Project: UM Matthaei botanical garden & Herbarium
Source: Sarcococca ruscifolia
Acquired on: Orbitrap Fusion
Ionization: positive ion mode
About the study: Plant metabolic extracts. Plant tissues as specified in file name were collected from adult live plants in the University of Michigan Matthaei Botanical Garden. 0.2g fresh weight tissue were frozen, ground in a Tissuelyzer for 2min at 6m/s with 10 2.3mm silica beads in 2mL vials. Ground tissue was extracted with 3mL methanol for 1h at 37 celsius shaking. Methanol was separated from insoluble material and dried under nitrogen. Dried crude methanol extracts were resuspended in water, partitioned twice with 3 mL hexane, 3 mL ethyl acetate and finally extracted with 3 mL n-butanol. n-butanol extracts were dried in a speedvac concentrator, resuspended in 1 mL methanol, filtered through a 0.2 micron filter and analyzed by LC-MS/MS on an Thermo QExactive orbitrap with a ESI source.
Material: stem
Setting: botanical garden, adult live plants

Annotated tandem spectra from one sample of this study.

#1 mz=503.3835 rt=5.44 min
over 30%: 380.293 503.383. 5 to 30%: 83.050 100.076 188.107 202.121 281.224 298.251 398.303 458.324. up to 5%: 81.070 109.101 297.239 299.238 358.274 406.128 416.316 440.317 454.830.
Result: Composition C30H51N2O4+; not identified further. Likely class: Steroids and steroid derivatives.
Assigned peaks: m/z 503.383 C30H51N2O4+ (precursor) | m/z 440.317 C28H42NO3+ | m/z 416.316 C26H42NO3+ | m/z 380.293 C23H40O4+• | m/z 358.274 C23H36NO2+ | m/z 299.238 C21H31O+ | m/z 188.107 C12H14NO+ | m/z 109.101 C8H13+ | m/z 100.076 C5H10NO+ | m/z 83.050 C5H7O+ | m/z 81.070 C6H9+

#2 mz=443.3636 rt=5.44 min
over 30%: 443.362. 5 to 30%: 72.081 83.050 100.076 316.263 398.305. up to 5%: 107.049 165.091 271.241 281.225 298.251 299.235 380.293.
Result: Ion C28H47N2O2+, likely [M+H]+ of C28H46N2O2; structure open. Likely class: Steroids and steroid derivatives.
Chance of each structure for C28H46N2O2 [M+H]+: 5% CC(C)=CC(=O)NC1CCC2(C)C(CCC3C2CCC2(C)C3CCC2C(C)N(C)C)C1=O (in silico) | 4% CC(C)=CC(=O)NC1CCC2(C)C(=CCC3C2CCC2(C)C3CC(O)C2C(C)N(C)C)C1 | 3% CC(C)=CC(=O)NC1CC2CCC3C4=CCC(C(C)N(C)C)C4(C)CCC3C2(C)CC1O (in silico) | 88% other
Assigned peaks: m/z 443.362 C28H47N2O2+ (precursor) | m/z 398.305 C26H40NO2+ | m/z 316.263 C21H34NO+ | m/z 165.091 C10H13O2+ | m/z 107.049 C7H7O+ | m/z 100.076 C5H10NO+ | m/z 83.050 C5H7O+ | m/z 72.081 C4H10N+

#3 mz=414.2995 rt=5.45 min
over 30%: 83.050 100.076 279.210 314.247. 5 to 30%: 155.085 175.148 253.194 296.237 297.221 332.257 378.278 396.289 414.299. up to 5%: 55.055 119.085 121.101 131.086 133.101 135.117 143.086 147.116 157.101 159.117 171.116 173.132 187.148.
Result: Composition C26H40NO3+; not identified further. Likely class: Steroids and steroid derivatives. May be an in-source fragment.
Assigned peaks: m/z 414.299 C26H40NO3+ (precursor) | m/z 396.289 C26H38NO2+ | m/z 378.278 C26H36NO+ | m/z 314.247 C21H32NO+ | m/z 297.221 C21H29O+ | m/z 296.237 C21H30N+ | m/z 279.210 C21H27+ | m/z 253.194 C19H25+ | m/z 175.148 C13H19+ | m/z 157.101 C12H13+ | m/z 155.085 C12H11+ | m/z 135.117 C10H15+ | m/z 119.085 C9H11+ | m/z 100.076 C5H10NO+ | m/z 83.050 C5H7O+

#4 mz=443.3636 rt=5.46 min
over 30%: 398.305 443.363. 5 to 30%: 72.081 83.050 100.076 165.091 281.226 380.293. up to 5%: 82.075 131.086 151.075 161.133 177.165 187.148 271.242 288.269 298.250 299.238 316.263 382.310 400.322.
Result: Ion C28H47N2O2+, likely [M+H]+ of C28H46N2O2; structure open. Likely class: Steroids and steroid derivatives.
Chance of each structure for C28H46N2O2 [M+H]+: 5% CC(C)=CC(=O)NC1CCC2(C)C(CCC3C2CCC2(C)C3CCC2C(C)N(C)C)C1=O (in silico) | 4% CC(C)=CC(=O)NC1CCC2(C)C(=CCC3C2CCC2(C)C3CC(O)C2C(C)N(C)C)C1 | 3% CC(C)=CC(=O)NC1CC2CCC3C4=CCC(C(C)N(C)C)C4(C)CCC3C2(C)CC1O (in silico) | 88% other
Assigned peaks: m/z 443.363 C28H47N2O2+ (precursor) | m/z 398.305 C26H40NO2+ | m/z 316.263 C21H34NO+ | m/z 299.238 C21H31O+ | m/z 281.226 C21H29+ | m/z 165.091 C10H13O2+ | m/z 100.076 C5H10NO+ | m/z 83.050 C5H7O+ | m/z 72.081 C4H10N+

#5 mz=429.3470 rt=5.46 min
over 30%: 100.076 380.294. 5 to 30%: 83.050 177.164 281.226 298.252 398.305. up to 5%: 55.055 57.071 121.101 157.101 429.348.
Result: Ion C27H45N2O2+, likely [M+H]+ of C27H44N2O2; structure open. Likely class: Steroids and steroid derivatives.
Assigned peaks: m/z 429.348 C27H45N2O2+ (precursor) | m/z 398.305 C26H40NO2+ | m/z 380.294 C26H38NO+ | m/z 298.252 C21H32N+ | m/z 281.226 C21H29+ | m/z 177.164 C13H21+ | m/z 100.076 C5H10NO+ | m/z 83.050 C5H7O+

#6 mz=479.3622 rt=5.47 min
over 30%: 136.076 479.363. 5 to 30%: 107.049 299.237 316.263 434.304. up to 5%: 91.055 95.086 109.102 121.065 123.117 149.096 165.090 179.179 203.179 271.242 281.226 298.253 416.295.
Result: Ion C31H47N2O2+, likely [M+H]+ of C31H46N2O2; structure open. Likely class: Steroids and steroid derivatives.
Chance of each structure for C31H46N2O2 [M+H]+: 11% CC(C1CCC2C3CCC4C(=O)C(NC(=O)Cc5ccccc5)CCC4(C)C3CCC21C)N(C)C (in silico) | 89% other
Assigned peaks: m/z 479.363 C31H47N2O2+ (precursor) | m/z 434.304 C29H40NO2+ | m/z 316.263 C21H34NO+ | m/z 299.237 C21H31O+ | m/z 298.253 C21H32N+ | m/z 281.226 C21H29+ | m/z 271.242 C20H31+ | m/z 165.090 C10H13O2+ | m/z 136.076 C8H10NO+ | m/z 123.117 C9H15+ | m/z 121.065 C8H9O+ | m/z 107.049 C7H7O+ | m/z 91.055 C7H7+

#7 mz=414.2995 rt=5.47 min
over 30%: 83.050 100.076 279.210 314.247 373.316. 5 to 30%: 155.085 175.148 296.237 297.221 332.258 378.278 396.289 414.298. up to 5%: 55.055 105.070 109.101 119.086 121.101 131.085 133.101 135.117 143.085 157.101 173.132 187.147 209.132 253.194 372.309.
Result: Composition C26H40NO3+; not identified further. Likely class: Steroids and steroid derivatives. May be an in-source fragment.
Assigned peaks: m/z 414.298 C26H40NO3+ (precursor) | m/z 396.289 C26H38NO2+ | m/z 378.278 C26H36NO+ | m/z 332.258 C21H34NO2+ | m/z 314.247 C21H32NO+ | m/z 297.221 C21H29O+ | m/z 296.237 C21H30N+ | m/z 279.210 C21H27+ | m/z 187.147 C14H19+ | m/z 175.148 C13H19+ | m/z 157.101 C12H13+ | m/z 155.085 C12H11+ | m/z 143.085 C11H11+ | m/z 121.101 C9H13+ | m/z 119.086 C9H11+ | m/z 100.076 C5H10NO+ | m/z 83.050 C5H7O+ | m/z 55.055 C4H7+

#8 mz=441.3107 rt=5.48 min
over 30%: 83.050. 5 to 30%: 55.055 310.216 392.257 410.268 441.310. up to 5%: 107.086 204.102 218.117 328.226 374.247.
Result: Ion C27H41N2O3+, likely [M+H]+ of C27H40N2O3; structure open. Likely class: Steroids and steroid derivatives.
Assigned peaks: m/z 441.310 C27H41N2O3+ (precursor) | m/z 410.268 C26H36NO3+ | m/z 392.257 C26H34NO2+ | m/z 310.216 C21H28NO+ | m/z 83.050 C5H7O+ | m/z 55.055 C4H7+

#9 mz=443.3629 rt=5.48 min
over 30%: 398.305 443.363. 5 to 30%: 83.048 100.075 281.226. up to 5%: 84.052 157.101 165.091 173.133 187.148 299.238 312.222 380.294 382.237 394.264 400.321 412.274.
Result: Ion C28H47N2O2+, likely [M+H]+ of C28H46N2O2; structure open. Likely class: Steroids and steroid derivatives.
Chance of each structure for C28H46N2O2 [M+H]+: 17% Hookerianamide j, CC(C)=CC(=O)NC1CCC2(C)C(CCC3C4CC=C(C(C)N(C)C)C4(C)CCC32)C1O | 83% other
Assigned peaks: m/z 443.363 C28H47N2O2+ (precursor) | m/z 400.321 C26H42NO2+ | m/z 398.305 C26H40NO2+ | m/z 380.294 C26H38NO+ | m/z 281.226 C21H29+ | m/z 187.148 C14H19+ | m/z 100.075 C5H10NO+ | m/z 83.048 C5H7O+

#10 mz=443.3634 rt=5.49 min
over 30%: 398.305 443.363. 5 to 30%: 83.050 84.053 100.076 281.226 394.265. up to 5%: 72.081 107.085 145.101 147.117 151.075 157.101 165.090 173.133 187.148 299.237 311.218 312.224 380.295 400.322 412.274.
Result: Ion C28H47N2O2+, likely [M+H]+ of C28H46N2O2; structure open. Likely class: Steroids and steroid derivatives.
Chance of each structure for C28H46N2O2 [M+H]+: 17% Hookerianamide j, CC(C)=CC(=O)NC1CCC2(C)C(CCC3C4CC=C(C(C)N(C)C)C4(C)CCC32)C1O | 83% other
Assigned peaks: m/z 443.363 C28H47N2O2+ (precursor) | m/z 398.305 C26H40NO2+ | m/z 380.295 C26H38NO+ | m/z 281.226 C21H29+ | m/z 187.148 C14H19+ | m/z 100.076 C5H10NO+ | m/z 83.050 C5H7O+

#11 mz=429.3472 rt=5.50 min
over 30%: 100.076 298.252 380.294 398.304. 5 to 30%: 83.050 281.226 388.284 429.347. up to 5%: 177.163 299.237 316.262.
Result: Ion C27H45N2O2+, likely [M+H]+ of C27H44N2O2; structure open. Likely class: Steroids and steroid derivatives.
Assigned peaks: m/z 429.347 C27H45N2O2+ (precursor) | m/z 398.304 C26H40NO2+ | m/z 380.294 C26H38NO+ | m/z 298.252 C21H32N+ | m/z 281.226 C21H29+ | m/z 177.163 C13H21+ | m/z 100.076 C5H10NO+ | m/z 83.050 C5H7O+

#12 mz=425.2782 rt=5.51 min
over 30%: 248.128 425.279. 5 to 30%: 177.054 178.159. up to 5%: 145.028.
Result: Composition C26H37N2O3+; not identified further.
Assigned peaks: m/z 425.279 C26H37N2O3+ (precursor) | m/z 248.128 C14H18NO3+ | m/z 178.159 C12H20N+ | m/z 177.054 C10H9O3+

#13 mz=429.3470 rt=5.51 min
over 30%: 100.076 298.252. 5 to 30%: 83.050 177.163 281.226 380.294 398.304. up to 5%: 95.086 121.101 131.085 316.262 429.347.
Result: Ion C27H45N2O2+, likely [M+H]+ of C27H44N2O2; structure open. Likely class: Steroids and steroid derivatives.
Assigned peaks: m/z 429.347 C27H45N2O2+ (precursor) | m/z 398.304 C26H40NO2+ | m/z 380.294 C26H38NO+ | m/z 298.252 C21H32N+ | m/z 281.226 C21H29+ | m/z 177.163 C13H21+ | m/z 100.076 C5H10NO+ | m/z 83.050 C5H7O+

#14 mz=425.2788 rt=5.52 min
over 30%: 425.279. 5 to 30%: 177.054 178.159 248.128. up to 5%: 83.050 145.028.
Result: Composition C26H37N2O3+; not identified further.
Assigned peaks: m/z 425.279 C26H37N2O3+ (precursor) | m/z 248.128 C14H18NO3+ | m/z 178.159 C12H20N+ | m/z 177.054 C10H9O3+

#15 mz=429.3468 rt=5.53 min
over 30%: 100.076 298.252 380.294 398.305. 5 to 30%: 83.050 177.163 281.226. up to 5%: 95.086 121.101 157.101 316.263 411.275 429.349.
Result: Ion C27H45N2O2+, likely [M+H]+ of C27H44N2O2; structure open. Likely class: Steroids and steroid derivatives.
Assigned peaks: m/z 429.349 C27H45N2O2+ (precursor) | m/z 398.305 C26H40NO2+ | m/z 380.294 C26H38NO+ | m/z 298.252 C21H32N+ | m/z 281.226 C21H29+ | m/z 177.163 C13H21+ | m/z 100.076 C5H10NO+ | m/z 83.050 C5H7O+

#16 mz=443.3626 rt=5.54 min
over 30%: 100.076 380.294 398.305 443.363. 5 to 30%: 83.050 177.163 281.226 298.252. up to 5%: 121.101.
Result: Ion C28H47N2O2+, likely [M+H]+ of C28H46N2O2; structure open. Likely class: Steroids and steroid derivatives.
Chance of each structure for C28H46N2O2 [M+H]+: 18% Hookerianamide j, CC(C)=CC(=O)NC1CCC2(C)C(CCC3C4CC=C(C(C)N(C)C)C4(C)CCC32)C1O | 82% other
Assigned peaks: m/z 443.363 C28H47N2O2+ (precursor) | m/z 398.305 C26H40NO2+ | m/z 380.294 C26H38NO+ | m/z 298.252 C21H32N+ | m/z 281.226 C21H29+ | m/z 177.163 C13H21+ | m/z 100.076 C5H10NO+ | m/z 83.050 C5H7O+

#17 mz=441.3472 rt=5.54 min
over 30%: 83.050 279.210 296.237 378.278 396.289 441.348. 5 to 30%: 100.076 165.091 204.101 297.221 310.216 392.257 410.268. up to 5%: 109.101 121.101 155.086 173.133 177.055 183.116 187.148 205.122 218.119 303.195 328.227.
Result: Composition C28H45N2O2+; not identified further. Likely class: Steroids and steroid derivatives.
Chance of each structure for C28H44N2O2 [M+H]+: 20% CC=C(C)C(=O)NC1C=C2CCC3C(CCC4(C)C(C(C)N(C)C)=CCC34)C2(C)CC1O | 80% other
Assigned peaks: m/z 441.348 C28H45N2O2+ (precursor) | m/z 396.289 C26H38NO2+ | m/z 378.278 C26H36NO+ | m/z 310.216 C21H28NO+ | m/z 297.221 C21H29O+ | m/z 296.237 C21H30N+ | m/z 279.210 C21H27+ | m/z 205.122 C13H17O2+ | m/z 204.101 C12H14NO2+ | m/z 165.091 C10H13O2+ | m/z 100.076 C5H10NO+ | m/z 83.050 C5H7O+

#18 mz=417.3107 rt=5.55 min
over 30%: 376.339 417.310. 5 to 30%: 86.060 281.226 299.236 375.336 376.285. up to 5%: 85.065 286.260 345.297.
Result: No annotation.

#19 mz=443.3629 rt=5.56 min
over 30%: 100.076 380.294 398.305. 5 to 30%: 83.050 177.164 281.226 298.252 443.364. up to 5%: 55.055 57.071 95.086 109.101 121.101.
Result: Ion C28H47N2O2+, likely [M+H]+ of C28H46N2O2; structure open. Likely class: Steroids and steroid derivatives.
Chance of each structure for C28H46N2O2 [M+H]+: 18% Hookerianamide j, CC(C)=CC(=O)NC1CCC2(C)C(CCC3C4CC=C(C(C)N(C)C)C4(C)CCC32)C1O | 82% other
Assigned peaks: m/z 443.364 C28H47N2O2+ (precursor) | m/z 398.305 C26H40NO2+ | m/z 380.294 C26H38NO+ | m/z 298.252 C21H32N+ | m/z 281.226 C21H29+ | m/z 177.164 C13H21+ | m/z 100.076 C5H10NO+ | m/z 83.050 C5H7O+

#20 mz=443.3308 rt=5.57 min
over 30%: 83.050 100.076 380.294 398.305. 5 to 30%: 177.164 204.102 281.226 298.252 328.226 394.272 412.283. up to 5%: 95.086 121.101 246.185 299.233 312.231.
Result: Unassigned.

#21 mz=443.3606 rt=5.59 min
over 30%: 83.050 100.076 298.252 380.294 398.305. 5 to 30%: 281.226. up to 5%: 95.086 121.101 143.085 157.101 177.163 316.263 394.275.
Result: Ion C28H47N2O2+, likely [M+H]+ of C28H46N2O2; structure open. Likely class: Steroids and steroid derivatives.
Chance of each structure for C28H46N2O2 [M+H]+: 18% Hookerianamide j, CC(C)=CC(=O)NC1CCC2(C)C(CCC3C4CC=C(C(C)N(C)C)C4(C)CCC32)C1O | 82% other
Assigned peaks: m/z 398.305 C26H40NO2+ | m/z 380.294 C26H38NO+ | m/z 298.252 C21H32N+ | m/z 281.226 C21H29+ | m/z 177.163 C13H21+ | m/z 100.076 C5H10NO+ | m/z 83.050 C5H7O+

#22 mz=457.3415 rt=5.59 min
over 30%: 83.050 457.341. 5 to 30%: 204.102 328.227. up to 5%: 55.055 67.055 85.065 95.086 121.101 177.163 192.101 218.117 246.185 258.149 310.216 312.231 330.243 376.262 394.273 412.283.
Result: Ion C28H45N2O3+, likely [M+H]+ of C28H44N2O3; structure open. Likely class: Steroids and steroid derivatives.
Chance of each structure for C28H44N2O3 [M+H]+: 21% CC(C)=CC(=O)NC1=CCC2(C)C(CC(O)C3C2CCC2(C)C3CCC2C(C)N(C)C)C1=O | 4% CC(C)=CC(=O)NC1=CCC2(C)C(CCC3C2CCC2(C)C3CC(O)C2C(C)N(C)C)C1=O | 75% other
Assigned peaks: m/z 457.341 C28H45N2O3+ (precursor) | m/z 412.283 C26H38NO3+ | m/z 394.273 C26H36NO2+ | m/z 330.243 C21H32NO2+ | m/z 328.227 C21H30NO2+ | m/z 312.231 C21H30NO+ | m/z 310.216 C21H28NO+ | m/z 246.185 C16H24NO+ | m/z 218.117 C13H16NO2+ | m/z 204.102 C12H14NO2+ | m/z 85.065 C5H9O+ | m/z 83.050 C5H7O+ | m/z 55.055 C4H7+
